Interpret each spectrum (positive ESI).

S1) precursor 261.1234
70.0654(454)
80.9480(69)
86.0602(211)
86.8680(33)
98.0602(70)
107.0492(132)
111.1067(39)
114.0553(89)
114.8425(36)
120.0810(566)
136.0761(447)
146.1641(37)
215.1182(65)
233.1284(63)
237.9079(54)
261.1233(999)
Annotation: Ion C14H17N2O3+, likely [M+H]+ of C14H16N2O3; structure open. Class: Carboxylic acids and derivatives. Estimated probability 0.91. Eluted at 1.7 min.
Chance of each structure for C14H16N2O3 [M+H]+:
  cyclo(Phe-4-Hyp), O=C1C(Cc2ccccc2)N=C(O)C2CC(O)CN12 0.30
  cyclo(tyrosyl-prolyl), O=C1NC(Cc2ccc(O)cc2)C(=O)N2CCCC12 0.27
  cyclo(-L-Phe-D-6-Hyp), O=C1C(Cc2ccccc2)N=C(O)C2(O)CCCN12 0.09
  O=C1NC(Cc2ccccc2)C(=O)N2CCC(O)C12 0.03
  other 0.31
Peaks:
  m/z 70.0654 C4H8N+
  m/z 86.0602 C4H8NO+
  m/z 98.0602 C5H8NO+
  m/z 107.0492 C7H7O+
  m/z 114.0553 C5H8NO2+
  m/z 120.0810 C8H10N+
  m/z 136.0761 C8H10NO+
  m/z 215.1182 C13H15N2O+ (loss of CH2O2)
  m/z 233.1284 C13H17N2O2+ (loss of CO)
  m/z 261.1233 C14H17N2O3+ (precursor)

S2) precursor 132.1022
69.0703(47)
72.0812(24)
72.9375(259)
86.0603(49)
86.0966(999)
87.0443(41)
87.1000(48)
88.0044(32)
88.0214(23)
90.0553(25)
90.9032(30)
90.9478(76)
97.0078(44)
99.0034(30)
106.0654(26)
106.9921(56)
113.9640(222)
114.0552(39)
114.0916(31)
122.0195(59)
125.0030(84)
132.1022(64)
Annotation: Ion C6H14NO2+, likely [M+H]+ of C6H13NO2; structure open. Class: Carboxylic acids and derivatives. Estimated probability 0.98. Eluted at 1.7 min.
Chance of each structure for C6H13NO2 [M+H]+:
  Leucine, CC(C)CC(N)C(=O)O 0.29
  Isoleucine, CCC(C)C(N)C(=O)O 0.12
  Norleucine, CCCCC(N)C(=O)O 0.05
  other 0.54
Peaks:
  m/z 69.0703 C5H9+ (loss of CH5NO2)
  m/z 86.0603 C4H8NO+ (loss of C2H6O)
  m/z 86.0966 C5H12N+ (loss of CH2O2)
  m/z 87.0443 C4H7O2+ (loss of C2H7N)
  m/z 132.1022 C6H14NO2+ (precursor)

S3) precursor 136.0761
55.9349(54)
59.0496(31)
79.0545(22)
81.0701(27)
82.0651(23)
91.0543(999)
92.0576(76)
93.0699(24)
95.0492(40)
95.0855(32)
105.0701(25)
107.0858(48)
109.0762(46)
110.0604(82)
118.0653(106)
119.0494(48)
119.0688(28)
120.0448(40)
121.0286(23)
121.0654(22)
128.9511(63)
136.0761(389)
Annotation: The ion is C8H10NO+. Estimated probability 1.00. Eluted at 1.7 min.
Peaks:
  m/z 91.0543 C7H7+ (loss of CH3NO)
  m/z 95.0492 C6H7O+ (loss of C2H3N)
  m/z 110.0604 C6H8NO+ (loss of C2H2)
  m/z 118.0653 C8H8N+ (loss of H2O)
  m/z 119.0494 C8H7O+ (loss of NH3)
  m/z 136.0761 C8H10NO+ (precursor)

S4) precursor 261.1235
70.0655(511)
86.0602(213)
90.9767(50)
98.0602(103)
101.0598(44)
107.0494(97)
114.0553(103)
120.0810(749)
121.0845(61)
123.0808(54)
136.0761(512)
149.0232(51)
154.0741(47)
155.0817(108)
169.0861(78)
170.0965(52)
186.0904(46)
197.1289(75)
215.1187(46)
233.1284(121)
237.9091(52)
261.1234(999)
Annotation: The ion is C14H17N2O3+. Class: Carboxylic acids and derivatives. Estimated probability 1.00. Eluted at 1.9 min.
Peaks:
  m/z 70.0655 C4H8N+
  m/z 86.0602 C4H8NO+
  m/z 98.0602 C5H8NO+
  m/z 101.0598 C5H9O2+
  m/z 107.0494 C7H7O+
  m/z 114.0553 C5H8NO2+
  m/z 120.0810 C8H10N+
  m/z 123.0808 C8H11O+
  m/z 136.0761 C8H10NO+
  m/z 149.0232 C8H5O3+
  m/z 155.0817 C7H11N2O2+
  m/z 169.0861 C9H13O3+ (loss of C5H4N2)
  m/z 170.0965 C12H12N+ (loss of C2H5NO3)
  m/z 215.1187 C13H15N2O+ (loss of CH2O2)
  m/z 233.1284 C13H17N2O2+ (loss of CO)
  m/z 261.1234 C14H17N2O3+ (precursor)

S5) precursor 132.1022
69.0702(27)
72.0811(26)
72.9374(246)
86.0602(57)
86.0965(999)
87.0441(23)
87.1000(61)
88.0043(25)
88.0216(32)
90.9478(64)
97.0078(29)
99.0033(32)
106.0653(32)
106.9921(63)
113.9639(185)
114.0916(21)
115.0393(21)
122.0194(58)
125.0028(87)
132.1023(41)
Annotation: Ion C6H14NO2+, likely [M+H]+ of C6H13NO2; structure open. Class: Carboxylic acids and derivatives. Estimated probability 0.98. Eluted at 1.9 min.
Chance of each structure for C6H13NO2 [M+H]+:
  Leucine, CC(C)CC(N)C(=O)O 0.29
  Isoleucine, CCC(C)C(N)C(=O)O 0.12
  Norleucine, CCCCC(N)C(=O)O 0.05
  other 0.54
Peaks:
  m/z 86.0602 C4H8NO+ (loss of C2H6O)
  m/z 86.0965 C5H12N+ (loss of CH2O2)
  m/z 132.1023 C6H14NO2+ (precursor)

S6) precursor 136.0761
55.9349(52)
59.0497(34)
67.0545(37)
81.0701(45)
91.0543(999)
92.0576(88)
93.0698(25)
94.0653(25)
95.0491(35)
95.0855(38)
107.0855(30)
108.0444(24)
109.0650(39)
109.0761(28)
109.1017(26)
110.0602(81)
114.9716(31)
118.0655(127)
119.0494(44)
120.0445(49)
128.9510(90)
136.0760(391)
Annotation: The ion is C8H10NO+. May be an in-source fragment. Estimated probability 1.00. Eluted at 1.9 min.
Peaks:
  m/z 81.0701 C6H9+ (loss of C2HNO)
  m/z 91.0543 C7H7+ (loss of CH3NO)
  m/z 110.0602 C6H8NO+ (loss of C2H2)
  m/z 118.0655 C8H8N+ (loss of H2O)
  m/z 119.0494 C8H7O+ (loss of NH3)
  m/z 120.0445 C7H6NO+ (loss of CH4)
  m/z 136.0760 C8H10NO+ (precursor)

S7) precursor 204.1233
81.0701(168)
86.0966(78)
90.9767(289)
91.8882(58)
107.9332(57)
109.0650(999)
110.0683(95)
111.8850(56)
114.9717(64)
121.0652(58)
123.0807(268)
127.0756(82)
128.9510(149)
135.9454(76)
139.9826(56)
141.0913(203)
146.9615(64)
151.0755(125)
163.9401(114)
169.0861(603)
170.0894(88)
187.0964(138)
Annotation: Ion C9H18NO4+, likely [M+NH4]+ of C9H14O4; structure open. Estimated probability 0.96. Eluted at 2.0 min.
Peaks:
  m/z 81.0701 C6H9+
  m/z 109.0650 C7H9O+ (loss of C2H9NO3)
  m/z 121.0652 C8H9O+ (loss of CH9NO3)
  m/z 123.0807 C8H11O+ (loss of CH7NO3)
  m/z 127.0756 C7H11O2+ (loss of C2H7NO2)
  m/z 141.0913 C8H13O2+ (loss of CH5NO2)
  m/z 151.0755 C9H11O2+ (loss of 2 H2O + NH3)
  m/z 169.0861 C9H13O3+ (loss of H2O + NH3)
  m/z 187.0964 C9H15O4+ (loss of NH3)

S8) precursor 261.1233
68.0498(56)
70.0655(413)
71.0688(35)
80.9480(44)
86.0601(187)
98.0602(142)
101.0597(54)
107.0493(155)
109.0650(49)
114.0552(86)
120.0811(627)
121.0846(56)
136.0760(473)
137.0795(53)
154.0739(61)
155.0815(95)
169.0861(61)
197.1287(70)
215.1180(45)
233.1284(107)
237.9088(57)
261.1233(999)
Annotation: The ion is C14H17N2O3+. Class: Carboxylic acids and derivatives. Estimated probability 1.00. Eluted at 2.0 min.
Peaks:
  m/z 68.0498 C4H6N+
  m/z 70.0655 C4H8N+
  m/z 86.0601 C4H8NO+
  m/z 98.0602 C5H8NO+
  m/z 101.0597 C5H9O2+
  m/z 107.0493 C7H7O+
  m/z 109.0650 C7H9O+
  m/z 114.0552 C5H8NO2+
  m/z 120.0811 C8H10N+
  m/z 136.0760 C8H10NO+
  m/z 155.0815 C7H11N2O2+
  m/z 169.0861 C9H13O3+ (loss of C5H4N2)
  m/z 215.1180 C13H15N2O+ (loss of CH2O2)
  m/z 233.1284 C13H17N2O2+ (loss of CO)
  m/z 261.1233 C14H17N2O3+ (precursor)

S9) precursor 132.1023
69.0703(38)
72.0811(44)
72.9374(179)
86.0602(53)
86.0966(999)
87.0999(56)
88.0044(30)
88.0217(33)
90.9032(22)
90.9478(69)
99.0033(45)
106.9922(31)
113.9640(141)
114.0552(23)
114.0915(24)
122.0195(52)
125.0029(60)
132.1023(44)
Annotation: Ion C6H14NO2+, likely [M+H]+ of C6H13NO2; structure open. Class: Carboxylic acids and derivatives. Estimated probability 0.99. Eluted at 2.1 min.
Chance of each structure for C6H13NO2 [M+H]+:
  Leucine, CC(C)CC(N)C(=O)O 0.29
  Isoleucine, CCC(C)C(N)C(=O)O 0.12
  Norleucine, CCCCC(N)C(=O)O 0.05
  other 0.54
Peaks:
  m/z 72.0811 C4H10N+ (loss of C2H4O2)
  m/z 86.0602 C4H8NO+ (loss of C2H6O)
  m/z 86.0966 C5H12N+ (loss of CH2O2)
  m/z 132.1023 C6H14NO2+ (precursor)

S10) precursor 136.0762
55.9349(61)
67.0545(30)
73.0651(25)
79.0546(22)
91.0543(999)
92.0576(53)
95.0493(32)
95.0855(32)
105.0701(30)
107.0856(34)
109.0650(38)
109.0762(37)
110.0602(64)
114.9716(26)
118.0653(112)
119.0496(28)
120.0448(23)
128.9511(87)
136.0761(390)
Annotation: The ion is C8H10NO+. May be an in-source fragment. Estimated probability 1.00. Eluted at 2.1 min.
Peaks:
  m/z 91.0543 C7H7+ (loss of CH3NO)
  m/z 110.0602 C6H8NO+ (loss of C2H2)
  m/z 118.0653 C8H8N+ (loss of H2O)
  m/z 136.0761 C8H10NO+ (precursor)

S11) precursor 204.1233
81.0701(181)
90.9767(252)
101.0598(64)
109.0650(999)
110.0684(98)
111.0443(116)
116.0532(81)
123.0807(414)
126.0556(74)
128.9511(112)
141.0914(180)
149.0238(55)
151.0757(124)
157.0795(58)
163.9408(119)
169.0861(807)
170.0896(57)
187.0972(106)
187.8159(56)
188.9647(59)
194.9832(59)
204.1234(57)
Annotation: Ion C9H18NO4+, likely [M+NH4]+ of C9H14O4; structure open. Estimated probability 0.94. Eluted at 2.2 min.
Chance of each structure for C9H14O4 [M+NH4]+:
  3-(2,2-dimethyl-5-oxooxolan-3-yl)propanoic acid, CC1(C)OC(=O)CC1CCC(=O)O 0.06
  3-hydroxy-5,5-dimethyl-3-(2-oxopropyl)oxolan-2-one, CC(=O)CC1(O)CC(C)(C)OC1=O 0.04
  other 0.90
Peaks:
  m/z 81.0701 C6H9+
  m/z 101.0598 C5H9O2+
  m/z 109.0650 C7H9O+ (loss of C2H9NO3)
  m/z 111.0443 C6H7O2+ (loss of C3H11NO2)
  m/z 123.0807 C8H11O+ (loss of CH7NO3)
  m/z 141.0914 C8H13O2+ (loss of CH5NO2)
  m/z 151.0757 C9H11O2+ (loss of 2 H2O + NH3)
  m/z 169.0861 C9H13O3+ (loss of H2O + NH3)
  m/z 187.0972 C9H15O4+ (loss of NH3)
  m/z 204.1234 C9H18NO4+ (precursor)

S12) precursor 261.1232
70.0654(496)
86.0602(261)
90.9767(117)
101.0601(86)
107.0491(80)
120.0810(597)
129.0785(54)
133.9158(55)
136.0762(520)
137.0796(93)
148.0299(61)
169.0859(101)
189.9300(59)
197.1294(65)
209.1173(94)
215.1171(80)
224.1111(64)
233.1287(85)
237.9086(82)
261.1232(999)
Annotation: [M+H]+ of C14H16N2O3: cyclo(tyrosyl-prolyl), O=C1NC(Cc2ccc(O)cc2)C(=O)N2CCCC12, or an isomer much like it. Estimated probability 0.96. Eluted at 2.2 min.
Chance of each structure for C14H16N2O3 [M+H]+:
  cyclo(tyrosyl-prolyl), O=C1NC(Cc2ccc(O)cc2)C(=O)N2CCCC12 0.36
  cyclo(Phe-4-Hyp), O=C1C(Cc2ccccc2)N=C(O)C2CC(O)CN12 0.08
  cyclo(-L-Phe-D-6-Hyp), O=C1C(Cc2ccccc2)N=C(O)C2(O)CCCN12 0.07
  O=C1NC2CCCN(C2=O)C1Cc1ccc(O)cc1 0.06
  other 0.43
Peaks:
  m/z 70.0654 C4H8N+
  m/z 86.0602 C4H8NO+
  m/z 101.0601 C5H9O2+
  m/z 107.0491 C7H7O+
  m/z 120.0810 C8H10N+
  m/z 136.0762 C8H10NO+
  m/z 169.0859 C9H13O3+ (loss of C5H4N2)
  m/z 233.1287 C13H17N2O2+ (loss of CO)
  m/z 261.1232 C14H17N2O3+ (precursor)

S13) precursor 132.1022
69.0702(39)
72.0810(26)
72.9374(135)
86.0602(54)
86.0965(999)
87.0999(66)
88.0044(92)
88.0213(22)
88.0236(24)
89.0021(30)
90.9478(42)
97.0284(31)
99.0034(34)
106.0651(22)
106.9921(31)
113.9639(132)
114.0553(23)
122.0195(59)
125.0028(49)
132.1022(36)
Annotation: Ion C6H14NO2+, likely [M+H]+ of C6H13NO2; structure open. Class: Carboxylic acids and derivatives. Estimated probability 0.97. Eluted at 2.2 min.
Chance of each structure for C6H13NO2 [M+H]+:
  Leucine, CC(C)CC(N)C(=O)O 0.28
  Isoleucine, CCC(C)C(N)C(=O)O 0.12
  Norleucine, CCCCC(N)C(=O)O 0.05
  other 0.55
Peaks:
  m/z 86.0602 C4H8NO+ (loss of C2H6O)
  m/z 86.0965 C5H12N+ (loss of CH2O2)
  m/z 132.1022 C6H14NO2+ (precursor)

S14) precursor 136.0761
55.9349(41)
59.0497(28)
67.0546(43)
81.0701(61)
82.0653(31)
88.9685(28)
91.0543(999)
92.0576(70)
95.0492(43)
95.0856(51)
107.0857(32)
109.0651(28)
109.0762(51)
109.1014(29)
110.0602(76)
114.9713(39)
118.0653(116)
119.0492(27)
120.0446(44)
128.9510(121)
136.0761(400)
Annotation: The ion is C8H10NO+. May be an in-source fragment. Estimated probability 1.00. Eluted at 2.3 min.
Peaks:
  m/z 67.0546 C5H7+ (loss of C3H3NO)
  m/z 81.0701 C6H9+ (loss of C2HNO)
  m/z 91.0543 C7H7+ (loss of CH3NO)
  m/z 95.0492 C6H7O+ (loss of C2H3N)
  m/z 110.0602 C6H8NO+ (loss of C2H2)
  m/z 118.0653 C8H8N+ (loss of H2O)
  m/z 120.0446 C7H6NO+ (loss of CH4)
  m/z 136.0761 C8H10NO+ (precursor)

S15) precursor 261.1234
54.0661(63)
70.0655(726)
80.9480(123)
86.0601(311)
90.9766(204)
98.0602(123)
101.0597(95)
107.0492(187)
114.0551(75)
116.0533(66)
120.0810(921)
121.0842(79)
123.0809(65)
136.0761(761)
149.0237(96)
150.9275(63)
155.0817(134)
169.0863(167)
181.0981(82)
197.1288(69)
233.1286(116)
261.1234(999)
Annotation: The ion is C14H17N2O3+. Estimated probability 1.00. Eluted at 2.4 min.
Peaks:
  m/z 70.0655 C4H8N+
  m/z 86.0601 C4H8NO+
  m/z 98.0602 C5H8NO+
  m/z 101.0597 C5H9O2+
  m/z 107.0492 C7H7O+
  m/z 114.0551 C5H8NO2+
  m/z 120.0810 C8H10N+
  m/z 123.0809 C8H11O+
  m/z 136.0761 C8H10NO+
  m/z 149.0237 C8H5O3+
  m/z 155.0817 C7H11N2O2+
  m/z 169.0863 C9H13O3+ (loss of C5H4N2)
  m/z 181.0981 C9H13N2O2+ (loss of C5H4O)
  m/z 233.1286 C13H17N2O2+ (loss of CO)
  m/z 261.1234 C14H17N2O3+ (precursor)

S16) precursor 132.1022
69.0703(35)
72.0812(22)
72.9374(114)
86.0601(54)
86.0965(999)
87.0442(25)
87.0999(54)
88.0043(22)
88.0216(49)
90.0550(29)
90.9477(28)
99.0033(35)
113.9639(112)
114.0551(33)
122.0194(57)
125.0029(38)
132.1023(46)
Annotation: Ion C6H14NO2+, likely [M+H]+ of C6H13NO2; structure open. Class: Carboxylic acids and derivatives. Estimated probability 0.98. Eluted at 2.4 min.
Chance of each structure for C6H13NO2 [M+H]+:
  Leucine, CC(C)CC(N)C(=O)O 0.29
  Isoleucine, CCC(C)C(N)C(=O)O 0.12
  Norleucine, CCCCC(N)C(=O)O 0.05
  other 0.54
Peaks:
  m/z 86.0601 C4H8NO+ (loss of C2H6O)
  m/z 86.0965 C5H12N+ (loss of CH2O2)
  m/z 132.1023 C6H14NO2+ (precursor)

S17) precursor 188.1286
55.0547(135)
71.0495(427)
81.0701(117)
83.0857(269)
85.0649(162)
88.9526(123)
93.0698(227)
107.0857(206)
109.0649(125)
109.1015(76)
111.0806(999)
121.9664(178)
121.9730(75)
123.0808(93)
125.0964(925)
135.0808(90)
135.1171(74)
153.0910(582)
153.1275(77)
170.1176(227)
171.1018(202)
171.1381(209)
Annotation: The ion is C9H18NO3+. Estimated probability 0.96. Eluted at 2.5 min.
Peaks:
  m/z 55.0547 C4H7+
  m/z 71.0495 C4H7O+
  m/z 81.0701 C6H9+
  m/z 83.0857 C6H11+
  m/z 85.0649 C5H9O+
  m/z 93.0698 C7H9+ (loss of C2H9NO3)
  m/z 107.0857 C8H11+ (loss of CH7NO3)
  m/z 109.0649 C7H9O+ (loss of C2H9NO2)
  m/z 109.1015 C8H13+ (loss of CH5NO3)
  m/z 111.0806 C7H11O+ (loss of C2H7NO2)
  m/z 123.0808 C8H11O+ (loss of CH7NO2)
  m/z 125.0964 C8H13O+ (loss of CH5NO2)
  m/z 135.0808 C9H11O+ (loss of 2 H2O + NH3)
  m/z 153.0910 C9H13O2+ (loss of H2O + NH3)
  m/z 170.1176 C9H16NO2+ (loss of H2O)
  m/z 171.1018 C9H15O3+ (loss of NH3)

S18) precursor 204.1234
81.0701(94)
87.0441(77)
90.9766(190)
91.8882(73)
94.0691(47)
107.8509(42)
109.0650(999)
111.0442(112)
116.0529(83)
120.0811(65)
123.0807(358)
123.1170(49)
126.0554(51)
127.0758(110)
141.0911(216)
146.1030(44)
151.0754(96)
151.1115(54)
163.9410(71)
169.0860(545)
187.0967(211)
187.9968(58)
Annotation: The ion is C9H18NO4+. Estimated probability 1.00. Eluted at 2.5 min.
Peaks:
  m/z 81.0701 C6H9+
  m/z 87.0441 C4H7O2+
  m/z 109.0650 C7H9O+ (loss of C2H9NO3)
  m/z 111.0442 C6H7O2+ (loss of C3H11NO2)
  m/z 123.0807 C8H11O+ (loss of CH7NO3)
  m/z 127.0758 C7H11O2+ (loss of C2H7NO2)
  m/z 141.0911 C8H13O2+ (loss of CH5NO2)
  m/z 151.0754 C9H11O2+ (loss of 2 H2O + NH3)
  m/z 169.0860 C9H13O3+ (loss of H2O + NH3)
  m/z 187.0967 C9H15O4+ (loss of NH3)

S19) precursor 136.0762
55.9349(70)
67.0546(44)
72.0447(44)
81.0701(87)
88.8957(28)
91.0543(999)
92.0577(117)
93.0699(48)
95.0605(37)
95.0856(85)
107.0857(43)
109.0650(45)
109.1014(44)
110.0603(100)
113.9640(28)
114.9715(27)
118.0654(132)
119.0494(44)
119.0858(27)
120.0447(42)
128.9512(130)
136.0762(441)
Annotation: The ion is C8H10NO+. May be an in-source fragment. Estimated probability 1.00. Eluted at 2.5 min.
Peaks:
  m/z 67.0546 C5H7+ (loss of C3H3NO)
  m/z 72.0447 C3H6NO+ (loss of C5H4)
  m/z 81.0701 C6H9+ (loss of C2HNO)
  m/z 91.0543 C7H7+ (loss of CH3NO)
  m/z 93.0699 C7H9+ (loss of HNCO)
  m/z 109.0650 C7H9O+ (loss of HCN)
  m/z 110.0603 C6H8NO+ (loss of C2H2)
  m/z 118.0654 C8H8N+ (loss of H2O)
  m/z 119.0494 C8H7O+ (loss of NH3)
  m/z 120.0447 C7H6NO+ (loss of CH4)
  m/z 136.0762 C8H10NO+ (precursor)

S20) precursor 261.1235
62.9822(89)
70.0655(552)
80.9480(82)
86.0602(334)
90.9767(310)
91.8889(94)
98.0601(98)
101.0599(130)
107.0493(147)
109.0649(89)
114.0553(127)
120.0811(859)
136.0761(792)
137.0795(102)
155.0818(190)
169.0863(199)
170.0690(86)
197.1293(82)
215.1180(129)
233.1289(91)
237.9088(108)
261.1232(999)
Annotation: The ion is C14H17N2O3+. Class: Carboxylic acids and derivatives. Estimated probability 1.00. Eluted at 2.6 min.
Peaks:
  m/z 70.0655 C4H8N+
  m/z 86.0602 C4H8NO+
  m/z 98.0601 C5H8NO+
  m/z 101.0599 C5H9O2+
  m/z 107.0493 C7H7O+
  m/z 109.0649 C7H9O+
  m/z 114.0553 C5H8NO2+
  m/z 120.0811 C8H10N+
  m/z 136.0761 C8H10NO+
  m/z 155.0818 C7H11N2O2+
  m/z 169.0863 C9H13O3+ (loss of C5H4N2)
  m/z 215.1180 C13H15N2O+ (loss of CH2O2)
  m/z 233.1289 C13H17N2O2+ (loss of CO)
  m/z 261.1232 C14H17N2O3+ (precursor)

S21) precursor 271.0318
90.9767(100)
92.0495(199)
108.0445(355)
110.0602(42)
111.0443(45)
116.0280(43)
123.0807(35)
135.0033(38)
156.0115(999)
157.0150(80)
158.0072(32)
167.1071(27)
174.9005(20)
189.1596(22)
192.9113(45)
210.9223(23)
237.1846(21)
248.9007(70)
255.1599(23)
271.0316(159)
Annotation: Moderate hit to sulfamethizole, n1nc(NS(=O)(=O)c2ccc(N)cc2)sc1C; C9H10N4O2S2 as [M+H]+. The formula is firmer than the structure. (Benzene and substituted derivatives). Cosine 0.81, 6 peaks. Eluted at 2.7 min.
Peaks:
  m/z 92.0495 C6H6N+
  m/z 108.0445 C6H6NO+
  m/z 116.0280 C3H6N3S+
  m/z 156.0115 C6H6NO2S+
  m/z 271.0316 C9H11N4O2S2+ (precursor)

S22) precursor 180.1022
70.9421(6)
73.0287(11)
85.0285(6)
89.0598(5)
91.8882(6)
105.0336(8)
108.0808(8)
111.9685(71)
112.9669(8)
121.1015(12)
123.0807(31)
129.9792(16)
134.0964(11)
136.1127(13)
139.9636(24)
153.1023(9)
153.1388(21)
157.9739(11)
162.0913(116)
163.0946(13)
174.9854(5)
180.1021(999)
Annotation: Ion C10H14NO2+, likely [M+H]+ of C10H13NO2; structure open. Estimated probability 0.92. Eluted at 2.7 min.
Peaks:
  m/z 73.0287 C3H5O2+
  m/z 85.0285 C4H5O2+ (loss of C6H9N)
  m/z 105.0336 C7H5O+ (loss of C3H9NO)
  m/z 108.0808 C7H10N+ (loss of C3H4O2)
  m/z 121.1015 C9H13+ (loss of CHNO2)
  m/z 123.0807 C8H11O+ (loss of C2H3NO)
  m/z 134.0964 C9H12N+ (loss of CH2O2)
  m/z 136.1127 C9H14N+ (loss of CO2)
  m/z 162.0913 C10H12NO+ (loss of H2O)
  m/z 180.1021 C10H14NO2+ (precursor)

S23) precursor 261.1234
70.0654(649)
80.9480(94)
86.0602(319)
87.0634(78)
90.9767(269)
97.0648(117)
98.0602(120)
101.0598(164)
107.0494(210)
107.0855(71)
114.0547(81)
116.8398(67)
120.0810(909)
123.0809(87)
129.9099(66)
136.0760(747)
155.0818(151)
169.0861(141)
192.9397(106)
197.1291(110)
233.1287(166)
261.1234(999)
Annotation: [M+H]+ of C14H16N2O3: cyclo(tyrosyl-prolyl), O=C1NC(Cc2ccc(O)cc2)C(=O)N2CCCC12, or an isomer much like it. Class: Carboxylic acids and derivatives. Estimated probability 0.96. Eluted at 2.7 min.
Chance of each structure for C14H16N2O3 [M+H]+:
  cyclo(tyrosyl-prolyl), O=C1NC(Cc2ccc(O)cc2)C(=O)N2CCCC12 0.36
  cyclo(Phe-4-Hyp), O=C1C(Cc2ccccc2)N=C(O)C2CC(O)CN12 0.08
  cyclo(-L-Phe-D-6-Hyp), O=C1C(Cc2ccccc2)N=C(O)C2(O)CCCN12 0.07
  O=C1NC2CCCN(C2=O)C1Cc1ccc(O)cc1 0.06
  other 0.43
Peaks:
  m/z 70.0654 C4H8N+
  m/z 86.0602 C4H8NO+
  m/z 97.0648 C6H9O+
  m/z 98.0602 C5H8NO+
  m/z 101.0598 C5H9O2+
  m/z 107.0494 C7H7O+
  m/z 107.0855 C8H11+
  m/z 114.0547 C5H8NO2+
  m/z 120.0810 C8H10N+
  m/z 123.0809 C8H11O+
  m/z 136.0760 C8H10NO+
  m/z 155.0818 C7H11N2O2+
  m/z 169.0861 C9H13O3+ (loss of C5H4N2)
  m/z 233.1287 C13H17N2O2+ (loss of CO)
  m/z 261.1234 C14H17N2O3+ (precursor)

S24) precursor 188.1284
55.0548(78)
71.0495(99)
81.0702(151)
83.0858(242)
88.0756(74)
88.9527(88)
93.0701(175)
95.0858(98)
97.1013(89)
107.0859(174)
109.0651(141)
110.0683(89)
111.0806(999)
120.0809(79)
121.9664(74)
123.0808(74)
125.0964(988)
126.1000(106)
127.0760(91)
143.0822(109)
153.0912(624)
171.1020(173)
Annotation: Ion C9H18NO3+, likely [M+NH4]+ of C9H14O3; structure open. Estimated probability 0.91. Eluted at 2.8 min.
Chance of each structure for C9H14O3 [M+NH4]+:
  5-acetyl-4,4,5-trimethyloxolan-2-one, CC(=O)C1(C)OC(=O)CC1(C)C 0.06
  7-acetyl-7-methyloxepan-2-one, CC(=O)C1(C)CCCCC(=O)O1 0.04
  other 0.90
Peaks:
  m/z 55.0548 C4H7+
  m/z 71.0495 C4H7O+
  m/z 81.0702 C6H9+
  m/z 83.0858 C6H11+
  m/z 93.0701 C7H9+ (loss of C2H9NO3)
  m/z 95.0858 C7H11+ (loss of C2H7NO3)
  m/z 97.1013 C7H13+ (loss of C2H5NO3)
  m/z 107.0859 C8H11+ (loss of CH7NO3)
  m/z 109.0651 C7H9O+ (loss of C2H9NO2)
  m/z 111.0806 C7H11O+ (loss of C2H7NO2)
  m/z 123.0808 C8H11O+ (loss of CH7NO2)
  m/z 125.0964 C8H13O+ (loss of CH5NO2)
  m/z 127.0760 C7H11O2+ (loss of C2H7NO)
  m/z 153.0912 C9H13O2+ (loss of H2O + NH3)
  m/z 171.1020 C9H15O3+ (loss of NH3)

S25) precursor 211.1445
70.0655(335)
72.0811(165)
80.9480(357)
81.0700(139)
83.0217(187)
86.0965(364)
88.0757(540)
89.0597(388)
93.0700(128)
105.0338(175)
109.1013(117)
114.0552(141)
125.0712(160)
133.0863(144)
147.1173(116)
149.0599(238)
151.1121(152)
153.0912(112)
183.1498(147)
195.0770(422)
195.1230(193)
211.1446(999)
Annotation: Ion C11H19N2O2+, likely [M+H]+ of C11H18N2O2; structure open. Estimated probability 0.91. Eluted at 2.9 min.
Peaks:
  m/z 70.0655 C4H8N+
  m/z 72.0811 C4H10N+
  m/z 81.0700 C6H9+
  m/z 86.0965 C5H12N+
  m/z 88.0757 C4H10NO+
  m/z 93.0700 C7H9+
  m/z 105.0338 C7H5O+
  m/z 109.1013 C8H13+
  m/z 114.0552 C5H8NO2+ (loss of C6H11N)
  m/z 125.0712 C6H9N2O+ (loss of C5H10O)
  m/z 151.1121 C10H15O+ (loss of CH4N2O)
  m/z 153.0912 C9H13O2+ (loss of C2H6N2)
  m/z 183.1498 C10H19N2O+ (loss of CO)
  m/z 211.1446 C11H19N2O2+ (precursor)
